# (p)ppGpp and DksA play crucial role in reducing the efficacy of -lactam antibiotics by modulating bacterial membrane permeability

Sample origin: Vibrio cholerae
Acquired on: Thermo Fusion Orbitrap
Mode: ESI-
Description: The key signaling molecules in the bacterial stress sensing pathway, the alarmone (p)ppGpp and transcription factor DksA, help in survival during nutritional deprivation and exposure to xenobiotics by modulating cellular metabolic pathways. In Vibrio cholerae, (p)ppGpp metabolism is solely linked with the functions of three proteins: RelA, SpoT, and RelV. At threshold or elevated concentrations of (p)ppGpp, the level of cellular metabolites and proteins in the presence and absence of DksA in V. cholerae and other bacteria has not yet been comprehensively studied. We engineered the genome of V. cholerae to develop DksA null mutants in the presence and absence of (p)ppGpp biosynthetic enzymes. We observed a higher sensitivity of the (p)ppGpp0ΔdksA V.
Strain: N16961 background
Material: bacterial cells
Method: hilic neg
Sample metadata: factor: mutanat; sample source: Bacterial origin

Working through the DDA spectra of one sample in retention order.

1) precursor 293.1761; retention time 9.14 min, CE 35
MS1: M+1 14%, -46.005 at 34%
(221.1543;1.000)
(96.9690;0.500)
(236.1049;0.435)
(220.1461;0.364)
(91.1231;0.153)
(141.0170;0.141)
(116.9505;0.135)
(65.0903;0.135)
The ion is C17H25O4-.
Annotated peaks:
  220.1461 = C14H20O2-•
  221.1543 = C14H21O2- (loss of C3H4O2)
  236.1049 = C13H16O4-•

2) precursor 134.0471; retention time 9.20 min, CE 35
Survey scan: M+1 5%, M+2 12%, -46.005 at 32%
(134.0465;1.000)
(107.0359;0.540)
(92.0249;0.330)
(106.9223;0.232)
The ion is C5H4N5-.
Annotated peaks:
  92.0249 = C4H2N3- (loss of CH2N2)
  107.0359 = C4H3N4- (loss of HCN)
  134.0465 = C5H4N5- (precursor)

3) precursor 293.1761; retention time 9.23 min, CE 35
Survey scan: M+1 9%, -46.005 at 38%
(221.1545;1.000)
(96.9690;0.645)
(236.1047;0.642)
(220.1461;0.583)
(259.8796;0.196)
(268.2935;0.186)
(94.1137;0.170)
The ion is C17H25O4-.
Annotated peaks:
  220.1461 = C14H20O2-•
  221.1545 = C14H21O2- (loss of C3H4O2)
  236.1047 = C13H16O4-•

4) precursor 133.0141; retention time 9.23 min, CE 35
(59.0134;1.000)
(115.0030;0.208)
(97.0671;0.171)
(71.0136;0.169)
The ion is C4H5O5-.
Annotated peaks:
  59.0134 = C2H3O2- (loss of C2H2O3)
  71.0136 = C3H3O2- (loss of CH2O3)
  115.0030 = C4H3O4- (loss of H2O)

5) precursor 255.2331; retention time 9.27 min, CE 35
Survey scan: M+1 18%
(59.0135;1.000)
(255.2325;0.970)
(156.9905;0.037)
C16H31O2-; most likely C16H32O2 as [M-H]-. No structure assigned. Class: Fatty Acyls.
Annotated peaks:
  59.0135 = C2H3O2-
  255.2325 = C16H31O2- (precursor)
Chance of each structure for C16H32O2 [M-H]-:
  Palmitic acid, CCCCCCCCCCCCCCCC(=O)O 30%
  Tetradecyl acetate, CCCCCCCCCCCCCCOC(C)=O 7%
  other 63%

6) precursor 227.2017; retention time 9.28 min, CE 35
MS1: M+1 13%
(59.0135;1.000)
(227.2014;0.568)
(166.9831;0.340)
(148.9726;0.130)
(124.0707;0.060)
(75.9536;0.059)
C14H27O2-; most likely C14H28O2 as [M-H]-. No structure assigned. Class: Fatty Acyls.
Annotated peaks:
  59.0135 = C2H3O2-
  227.2014 = C14H27O2- (precursor)
Chance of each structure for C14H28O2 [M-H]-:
  Dodecyl acetate, CCCCCCCCCCCCOC(C)=O 11%
  Myristic acid, CCCCCCCCCCCCCC(=O)O 10%
  other 79%

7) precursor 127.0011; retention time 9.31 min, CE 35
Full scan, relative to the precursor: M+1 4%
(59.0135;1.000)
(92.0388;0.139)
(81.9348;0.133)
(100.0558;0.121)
The ion is C3H4NaO4-. This ion alone may not settle the call.
Annotated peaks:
  59.0135 = C2H3O2- (loss of CHNaO2)

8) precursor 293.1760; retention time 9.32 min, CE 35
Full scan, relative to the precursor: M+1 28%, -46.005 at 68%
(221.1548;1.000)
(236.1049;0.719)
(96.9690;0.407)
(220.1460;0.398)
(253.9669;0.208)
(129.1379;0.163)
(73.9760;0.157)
The ion is C17H25O4-.
Annotated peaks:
  220.1460 = C14H20O2-•
  221.1548 = C14H21O2- (loss of C3H4O2)
  236.1049 = C13H16O4-•

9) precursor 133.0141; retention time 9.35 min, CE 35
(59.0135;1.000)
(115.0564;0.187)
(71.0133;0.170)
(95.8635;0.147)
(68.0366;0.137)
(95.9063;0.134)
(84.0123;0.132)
The ion is C4H5O5-.
Annotated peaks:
  59.0135 = C2H3O2- (loss of C2H2O3)
  71.0133 = C3H3O2- (loss of CH2O3)

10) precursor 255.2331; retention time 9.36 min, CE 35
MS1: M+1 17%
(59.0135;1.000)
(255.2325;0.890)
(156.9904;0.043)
C16H31O2-; most likely C16H32O2 as [M-H]-. No structure assigned. Class: Fatty Acyls.
Annotated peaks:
  59.0135 = C2H3O2-
  255.2325 = C16H31O2- (precursor)
Chance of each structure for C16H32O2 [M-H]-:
  Palmitic acid, CCCCCCCCCCCCCCCC(=O)O 30%
  Tetradecyl acetate, CCCCCCCCCCCCCCOC(C)=O 7%
  other 63%

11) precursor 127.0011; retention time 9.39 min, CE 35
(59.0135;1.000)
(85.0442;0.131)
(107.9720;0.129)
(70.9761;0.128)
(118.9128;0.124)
The ion is C3H4NaO4-. This ion alone may not settle the call.
Annotated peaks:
  59.0135 = C2H3O2- (loss of CHNaO2)

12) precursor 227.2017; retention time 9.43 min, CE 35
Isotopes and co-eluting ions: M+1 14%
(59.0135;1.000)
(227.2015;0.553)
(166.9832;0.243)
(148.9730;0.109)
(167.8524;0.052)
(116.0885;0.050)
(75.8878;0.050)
C14H27O2-; most likely C14H28O2 as [M-H]-. No structure assigned. Class: Fatty Acyls.
Annotated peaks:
  59.0135 = C2H3O2-
  227.2015 = C14H27O2- (precursor)
Chance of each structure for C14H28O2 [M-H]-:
  Dodecyl acetate, CCCCCCCCCCCCOC(C)=O 11%
  Myristic acid, CCCCCCCCCCCCCC(=O)O 10%
  other 79%

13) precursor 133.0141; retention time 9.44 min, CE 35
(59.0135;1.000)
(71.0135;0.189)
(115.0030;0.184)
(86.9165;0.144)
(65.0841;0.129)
The ion is C4H5O5-.
Annotated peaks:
  59.0135 = C2H3O2- (loss of C2H2O3)
  71.0135 = C3H3O2- (loss of CH2O3)
  115.0030 = C4H3O4- (loss of H2O)

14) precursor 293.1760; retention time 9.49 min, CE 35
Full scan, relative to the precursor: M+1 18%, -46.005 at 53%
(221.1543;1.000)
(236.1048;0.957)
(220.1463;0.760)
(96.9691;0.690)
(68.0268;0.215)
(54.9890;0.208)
The ion is C17H25O4-.
Annotated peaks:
  220.1463 = C14H20O2-•
  221.1543 = C14H21O2- (loss of C3H4O2)
  236.1048 = C13H16O4-•

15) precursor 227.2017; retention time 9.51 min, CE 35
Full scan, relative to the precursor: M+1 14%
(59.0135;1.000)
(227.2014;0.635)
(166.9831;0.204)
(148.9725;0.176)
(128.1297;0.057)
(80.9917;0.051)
C14H27O2-; most likely C14H28O2 as [M-H]-. No structure assigned. Class: Fatty Acyls.
Annotated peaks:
  59.0135 = C2H3O2-
  227.2014 = C14H27O2- (precursor)
Chance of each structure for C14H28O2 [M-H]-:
  Dodecyl acetate, CCCCCCCCCCCCOC(C)=O 11%
  Myristic acid, CCCCCCCCCCCCCC(=O)O 10%
  other 79%

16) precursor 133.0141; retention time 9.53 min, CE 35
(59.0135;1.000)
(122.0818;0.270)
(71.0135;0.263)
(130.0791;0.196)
The ion is C4H5O5-.
Annotated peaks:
  59.0135 = C2H3O2- (loss of C2H2O3)
  71.0135 = C3H3O2- (loss of CH2O3)

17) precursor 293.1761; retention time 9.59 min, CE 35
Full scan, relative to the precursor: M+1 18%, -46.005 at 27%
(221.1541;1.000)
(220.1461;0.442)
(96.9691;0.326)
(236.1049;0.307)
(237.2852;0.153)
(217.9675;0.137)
The ion is C17H25O4-.
Annotated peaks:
  220.1461 = C14H20O2-•
  221.1541 = C14H21O2- (loss of C3H4O2)
  236.1049 = C13H16O4-•

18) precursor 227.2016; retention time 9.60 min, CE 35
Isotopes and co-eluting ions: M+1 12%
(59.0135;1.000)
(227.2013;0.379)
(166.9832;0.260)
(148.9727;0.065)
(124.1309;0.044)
C14H27O2-; most likely C14H28O2 as [M-H]-. No structure assigned. Class: Fatty Acyls.
Annotated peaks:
  59.0135 = C2H3O2-
  227.2013 = C14H27O2- (precursor)
Chance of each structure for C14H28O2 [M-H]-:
  Dodecyl acetate, CCCCCCCCCCCCOC(C)=O 11%
  Myristic acid, CCCCCCCCCCCCCC(=O)O 10%
  other 79%

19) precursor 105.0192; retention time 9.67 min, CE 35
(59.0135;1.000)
The ion is C3H5O4-.
Annotated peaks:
  59.0135 = C2H3O2- (loss of CH2O2)

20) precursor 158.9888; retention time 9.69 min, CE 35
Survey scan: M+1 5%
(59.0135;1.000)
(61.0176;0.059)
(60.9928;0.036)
Unassigned.
